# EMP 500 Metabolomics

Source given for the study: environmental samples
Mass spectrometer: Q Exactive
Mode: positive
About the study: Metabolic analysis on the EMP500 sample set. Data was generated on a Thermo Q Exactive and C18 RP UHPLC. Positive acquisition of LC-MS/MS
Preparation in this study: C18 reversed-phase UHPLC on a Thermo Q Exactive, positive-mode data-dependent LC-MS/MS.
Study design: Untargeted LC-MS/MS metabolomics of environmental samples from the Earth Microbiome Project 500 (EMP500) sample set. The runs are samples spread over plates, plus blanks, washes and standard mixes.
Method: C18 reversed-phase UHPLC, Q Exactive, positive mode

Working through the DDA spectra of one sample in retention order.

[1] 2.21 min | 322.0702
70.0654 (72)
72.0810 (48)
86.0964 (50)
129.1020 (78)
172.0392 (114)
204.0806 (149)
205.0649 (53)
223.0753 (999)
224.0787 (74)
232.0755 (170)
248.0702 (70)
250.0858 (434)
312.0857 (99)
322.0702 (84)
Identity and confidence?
Peaks explained: 250.0858 C16H12NO2+, 223.0753 C15H11O2+. Composition C18H12NO5+; not identified further. (p = 0.91)

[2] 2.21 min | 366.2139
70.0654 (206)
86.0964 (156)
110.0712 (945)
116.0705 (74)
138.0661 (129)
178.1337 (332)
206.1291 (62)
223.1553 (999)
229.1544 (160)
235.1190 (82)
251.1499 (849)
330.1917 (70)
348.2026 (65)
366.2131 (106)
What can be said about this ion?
Assigned ions: 251.1499 C12H19N4O2+, 223.1553 C11H19N4O+, 178.1337 C10H16N3+, 110.0712 C5H8N3+. C17H28N5O4+; most likely C17H27N5O4 as [M+H]+. No structure assigned. Class: Carboxylic acids and derivatives. (p = 0.98).
Ranked candidates for C17H27N5O4 [M+H]+: CC(C)CC(NC(=O)C(N)Cc1cnc[nH]1)C(=O)N1CCCC1C(=O)O 44%; CCC(C)C(NC(=O)C(N)Cc1cnc[nH]1)C(=O)N1CCCC1C(=O)O 16%; other 40%

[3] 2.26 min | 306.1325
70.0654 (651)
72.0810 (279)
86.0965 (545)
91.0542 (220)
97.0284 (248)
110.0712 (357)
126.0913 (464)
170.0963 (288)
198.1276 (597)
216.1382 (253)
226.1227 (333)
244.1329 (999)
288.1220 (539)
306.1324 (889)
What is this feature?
Assigned ions: 244.1329 C15H18NO2+, 198.1276 C14H16N+, 86.0965 C5H12N+, 70.0654 C4H8N+. Composition C16H20NO5+; not identified further. (p = 0.99)

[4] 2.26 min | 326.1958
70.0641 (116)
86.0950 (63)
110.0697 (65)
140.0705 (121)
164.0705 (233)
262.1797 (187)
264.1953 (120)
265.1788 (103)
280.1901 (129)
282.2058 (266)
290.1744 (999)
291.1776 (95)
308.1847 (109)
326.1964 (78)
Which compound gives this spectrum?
Composition C17H28NO5+; not identified further. (p = 0.99)

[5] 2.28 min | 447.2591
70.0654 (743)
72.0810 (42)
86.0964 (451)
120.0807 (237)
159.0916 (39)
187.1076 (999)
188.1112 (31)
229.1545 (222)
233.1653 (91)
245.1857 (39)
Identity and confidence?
Fragments: 187.1076 C8H15N2O3+, 120.0807 C8H10N+, 86.0964 C5H12N+, 70.0654 C4H8N+. C23H35N4O5+; most likely C23H34N4O5 as [M+H]+. No structure assigned. Class: Polypeptides. (p = 0.94).
Ranked candidates for C23H34N4O5 [M+H]+: CCC(C)C(NC(=O)C(N)Cc1ccccc1)C(=O)N1CCCC1C(=O)NC(C)C(=O)O (in silico) 7%; CC(C)CC(NC(=O)C(N)Cc1ccccc1)C(=O)N1CCCC1C(=O)NC(C)C(=O)O (in silico) 4%; other 89%

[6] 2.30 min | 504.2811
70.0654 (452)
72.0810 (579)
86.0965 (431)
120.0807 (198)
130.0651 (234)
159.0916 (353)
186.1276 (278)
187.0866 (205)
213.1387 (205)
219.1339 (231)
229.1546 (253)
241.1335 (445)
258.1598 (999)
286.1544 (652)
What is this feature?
Fragments: 286.1544 C16H20N3O2+, 258.1598 C15H20N3O+, 241.1335 C15H17N2O+, 86.0965 C5H12N+, 72.0810 C4H10N+, 70.0654 C4H8N+. C25H38N5O6+; most likely C25H37N5O6 as [M+H]+. No structure assigned. Class: Polypeptides. (p = 0.97).
Ranked candidates for C25H37N5O6 [M+H]+: CC(C)C(NC(=O)C(N)Cc1c[nH]c2ccccc12)C(=O)NC(C(=O)NC(C(=O)O)C(C)O)C(C)C (in silico) 13%; Serine, L-valyl-tryptophyl-isoleucyl-, CCC(C)C(NC(=O)C(Cc1c[nH]c2ccccc12)NC(=O)C(N)C(C)C)C(=O)NC(CO)C(=O)O 4%; other 83%

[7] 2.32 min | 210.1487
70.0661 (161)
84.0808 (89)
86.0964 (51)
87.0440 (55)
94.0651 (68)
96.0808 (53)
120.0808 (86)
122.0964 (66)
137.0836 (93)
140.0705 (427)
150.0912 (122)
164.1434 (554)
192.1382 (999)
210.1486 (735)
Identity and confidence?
Assigned ions: 192.1382 C12H18NO+, 164.1434 C11H18N+, 140.0705 C7H10NO2+, 70.0661 C4H8N+. C12H20NO2+; most likely C12H19NO2 as [M+H]+. No structure assigned. (p = 0.80)

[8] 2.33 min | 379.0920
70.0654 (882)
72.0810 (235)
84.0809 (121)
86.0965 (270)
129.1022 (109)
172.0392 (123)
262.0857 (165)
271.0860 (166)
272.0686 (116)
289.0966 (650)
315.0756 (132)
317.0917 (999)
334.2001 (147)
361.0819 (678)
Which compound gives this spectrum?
Fragment formulas: 361.0819 C20H13N2O5+, 317.0917 C19H13N2O3+, 289.0966 C18H13N2O2+. C20H15N2O6+; most likely C20H14N2O6 as [M+H]+. No structure assigned. (p = 0.92).
Ranked candidates for C20H14N2O6 [M+H]+: O=C1C=C(Nc2ccccc2C(=O)O)C(=O)C=C1Nc1ccccc1C(=O)O 45%; O=C(O)C1=C(O)C(=Nc2ccccc2)C(C(=O)O)=C(O)C1=Nc1ccccc1 5%; O=C1C=C(Nc2cccc(C(=O)O)c2)C(=O)C=C1Nc1cccc(C(=O)O)c1 5%; other 45%
